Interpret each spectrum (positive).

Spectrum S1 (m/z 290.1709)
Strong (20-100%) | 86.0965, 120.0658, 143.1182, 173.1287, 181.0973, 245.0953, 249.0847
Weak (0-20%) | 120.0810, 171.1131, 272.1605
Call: Likely formula C12H23N3O5 ([M+H]+, ion C12H24N3O5+). Likely class: Carboxylic acids and derivatives. Estimated probability 0.93. RT 1.2 min.
Peak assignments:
86.0965: C5H12N+
120.0658: C4H10NO3+ loss of C8H14N2O2
120.0810: C8H10N+ loss of C4H14N2O5
143.1182: C7H15N2O+ loss of C5H9NO4
171.1131: C8H15N2O2+ loss of C4H9NO3
173.1287: C8H17N2O2+ loss of C4H7NO3
181.0973: C9H13N2O2+ loss of C3H11NO3
272.1605: C12H22N3O4+ loss of H2O
Candidates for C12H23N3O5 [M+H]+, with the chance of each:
0.08 Leu-Ser-Ala, CC(C)CC(N)C(=O)NC(CO)C(=O)NC(C)C(=O)O
0.07 Ser-Leu-Ala, CC(C)CC(NC(=O)C(N)CO)C(=O)NC(C)C(=O)O
0.06 Gly-Leu-Thr, CC(C)CC(NC(=O)CN)C(=O)NC(C(=O)O)C(C)O
0.79 something else

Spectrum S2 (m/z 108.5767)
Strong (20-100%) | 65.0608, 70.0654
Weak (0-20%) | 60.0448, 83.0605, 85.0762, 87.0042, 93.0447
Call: No confident match or formula. RT 0.5 min.

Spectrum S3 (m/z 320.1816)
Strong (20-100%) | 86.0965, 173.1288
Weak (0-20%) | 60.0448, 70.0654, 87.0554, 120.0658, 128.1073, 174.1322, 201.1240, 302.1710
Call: Likely formula C13H25N3O6 ([M+H]+, ion C13H26N3O6+). Estimated probability 1.00. RT 1.2 min.
Peak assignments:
60.0448: C2H6NO+
70.0654: C4H8N+
86.0965: C5H12N+
87.0554: C3H7N2O+
120.0658: C4H10NO3+
128.1073: C7H14NO+ loss of C6H12N2O5
173.1288: C8H17N2O2+ loss of C5H9NO4
201.1240: C9H17N2O3+ loss of C4H9NO3
302.1710: C13H24N3O5+ loss of H2O
Candidates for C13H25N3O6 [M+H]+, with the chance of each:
0.30 Ser-Leu-Thr, CC(C)CC(NC(=O)C(N)CO)C(=O)NC(C(=O)O)C(C)O
0.12 Ser-Ile-Thr, CCC(C)C(NC(=O)C(N)CO)C(=O)NC(C(=O)O)C(C)O
0.58 something else

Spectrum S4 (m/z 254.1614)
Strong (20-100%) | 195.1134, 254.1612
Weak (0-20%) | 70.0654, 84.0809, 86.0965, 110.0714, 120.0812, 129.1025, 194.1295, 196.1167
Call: Tentative composition C11H20N5O2+. Estimated probability 0.55. RT 1.2 min.
Peak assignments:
70.0654: C4H8N+ loss of C7H12N4O2
84.0809: C5H10N+ loss of C6H10N4O2
86.0965: C5H12N+ loss of C6H8N4O2
110.0714: C5H8N3+ loss of C6H12N2O2
120.0812: C8H10N+ loss of C3H10N4O2
129.1025: C6H13N2O+ loss of C5H7N3O
194.1295: C10H16N3O+ loss of CH4N2O
195.1134: C10H15N2O2+ loss of CH5N3
254.1612: C11H20N5O2+ (precursor)

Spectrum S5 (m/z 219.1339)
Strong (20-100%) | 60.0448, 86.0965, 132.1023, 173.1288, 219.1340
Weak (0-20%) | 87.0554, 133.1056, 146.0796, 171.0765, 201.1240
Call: Putatively Serylleucine (C9H18N2O4, [M+H]+): C(=O)(O)C(CC(C)C)NC(=O)C(N)CO Alternative with the same formula: Ser-Ile (CCC(C)C(NC(=O)C(N)CO)C(=O)O). RT 1.2 min.
Peak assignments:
60.0448: C2H6NO+ loss of C7H13NO3
86.0965: C5H12N+ loss of C4H7NO4
87.0554: C3H7N2O+ loss of C6H12O3
132.1023: C6H14NO2+ loss of C3H5NO2
173.1288: C8H17N2O2+ loss of CH2O2
201.1240: C9H17N2O3+ loss of H2O
219.1340: C9H19N2O4+ (precursor)

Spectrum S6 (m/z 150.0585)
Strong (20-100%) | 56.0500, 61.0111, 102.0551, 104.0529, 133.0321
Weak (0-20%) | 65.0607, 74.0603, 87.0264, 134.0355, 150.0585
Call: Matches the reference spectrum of Methionine. Formula C5H11NO2S, ion [M+H]+, structure CSCCC(N)C(=O)O. RT 0.6 min.
Peak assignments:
56.0500: C3H6N+ loss of C2H6O2S
61.0111: C2H5S+ loss of C3H7NO2
74.0603: C3H8NO+ loss of C2H4OS
87.0264: C4H7S+ loss of CH5NO2
102.0551: C4H8NO2+ loss of CH4S
104.0529: C4H10NS+ loss of CH2O2
133.0321: C5H9O2S+ loss of NH3
150.0585: C5H12NO2S+ (precursor)

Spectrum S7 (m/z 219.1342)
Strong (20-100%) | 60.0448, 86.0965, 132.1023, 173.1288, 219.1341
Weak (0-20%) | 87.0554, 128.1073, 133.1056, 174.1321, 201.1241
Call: Neutral formula C9H18N2O4 ([M+H]+); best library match Serylleucine, SMILES C(C)(C)CC(NC(=O)C(N)CO)C(=O)O. The isomer Ser-Ile (CCC(C)C(NC(=O)C(N)CO)C(=O)O) fits about as well. RT 1.0 min.
Peak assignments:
60.0448: C2H6NO+ loss of C7H13NO3
86.0965: C5H12N+ loss of C4H7NO4
87.0554: C3H7N2O+ loss of C6H12O3
128.1073: C7H14NO+ loss of C2H5NO3
132.1023: C6H14NO2+ loss of C3H5NO2
173.1288: C8H17N2O2+ loss of CH2O2
201.1241: C9H17N2O3+ loss of H2O
219.1341: C9H19N2O4+ (precursor)

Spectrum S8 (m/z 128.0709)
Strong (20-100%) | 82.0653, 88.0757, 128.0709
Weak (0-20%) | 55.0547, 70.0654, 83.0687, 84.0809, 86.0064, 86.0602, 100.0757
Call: Likely formula C6H9NO2 ([M+H]+, ion C6H10NO2+). Estimated probability 0.82. RT 1.2 min.
Peak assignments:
55.0547: C4H7+ loss of C2H3NO2
70.0654: C4H8N+ loss of C2H2O2
82.0653: C5H8N+ loss of CH2O2
84.0809: C5H10N+ loss of CO2
86.0602: C4H8NO+ loss of C2H2O
100.0757: C5H10NO+ loss of CO
128.0709: C6H10NO2+ (precursor)
Candidates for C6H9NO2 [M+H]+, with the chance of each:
0.10 2,3,4,5-tetrahydropyridine-2-carboxylic acid, O=C(O)C1CCCC=N1
0.06 4-methyl-2,3-dihydro-1H-pyrrole-2-carboxylic acid, CC1=CNC(C(=O)O)C1
0.84 something else

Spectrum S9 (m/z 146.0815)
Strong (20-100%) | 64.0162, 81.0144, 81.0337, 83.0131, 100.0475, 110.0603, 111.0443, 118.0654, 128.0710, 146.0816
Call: The ion is C6H12NO3+. Estimated probability 0.93. RT 0.3 min.
Peak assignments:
81.0337: C5H5O+ loss of CH7NO2
83.0131: C4H3O2+ loss of C2H9NO
110.0603: C6H8NO+ loss of 2 H2O
111.0443: C6H7O2+ loss of H2O + NH3
128.0710: C6H10NO2+ loss of H2O
146.0816: C6H12NO3+ (precursor)

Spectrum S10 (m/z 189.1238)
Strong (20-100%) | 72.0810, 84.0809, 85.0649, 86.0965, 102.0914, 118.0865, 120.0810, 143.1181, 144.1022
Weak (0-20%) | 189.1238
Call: Likely formula C8H16N2O3 ([M+H]+, ion C8H17N2O3+). Estimated probability 0.95. RT 1.0 min.
Peak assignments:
72.0810: C4H10N+ loss of C4H7NO3
84.0809: C5H10N+ loss of C3H7NO3
85.0649: C5H9O+ loss of C3H8N2O2
86.0965: C5H12N+ loss of C3H5NO3
102.0914: C5H12NO+ loss of C3H5NO2
118.0865: C5H12NO2+ loss of C3H5NO
143.1181: C7H15N2O+ loss of CH2O2
144.1022: C7H14NO2+ loss of CH3NO
189.1238: C8H17N2O3+ (precursor)

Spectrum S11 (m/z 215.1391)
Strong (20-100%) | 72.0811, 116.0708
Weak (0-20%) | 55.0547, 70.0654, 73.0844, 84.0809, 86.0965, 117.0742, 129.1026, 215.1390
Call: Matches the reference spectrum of Valylproline. Formula C10H18N2O3, ion [M+H]+, structure CC(C)C(N)C(=O)N1CCCC1C(=O)O. RT 1.1 min.
Peak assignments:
55.0547: C4H7+ loss of C6H12N2O3
70.0654: C4H8N+ pyrrolinium (proline/pyrrolidine immonium)
72.0811: C4H10N+ valine immonium
84.0809: C5H10N+ loss of C5H9NO3
86.0965: C5H12N+ loss of C5H7NO3
116.0708: C5H10NO2+ (*N1CCCC1C(=O)O)
129.1026: C6H13N2O+ loss of C4H6O2
215.1390: C10H19N2O3+ (precursor)

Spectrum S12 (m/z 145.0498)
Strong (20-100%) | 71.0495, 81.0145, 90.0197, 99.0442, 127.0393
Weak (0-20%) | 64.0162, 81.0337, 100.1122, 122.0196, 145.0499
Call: The ion is C6H9O4+. Estimated probability 0.98. RT 0.2 min.
Peak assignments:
71.0495: C4H7O+ loss of C2H2O3
81.0337: C5H5O+ loss of CH2O2 + H2O
99.0442: C5H7O2+ loss of CH2O2
127.0393: C6H7O3+ loss of H2O
145.0499: C6H9O4+ (precursor)

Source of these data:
Species: Staphylococcus aureus
MS platform: Q Exactive
Preparation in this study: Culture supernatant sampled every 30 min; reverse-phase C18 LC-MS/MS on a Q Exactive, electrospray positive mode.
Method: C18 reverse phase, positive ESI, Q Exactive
Strain: USA300
Material: culture supernatant
Time: 60 min
Medium: RPMI + 10% LB
Dataset: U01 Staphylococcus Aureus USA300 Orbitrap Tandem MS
Keywords: RPMI, CA-MHB, Exometabolomics
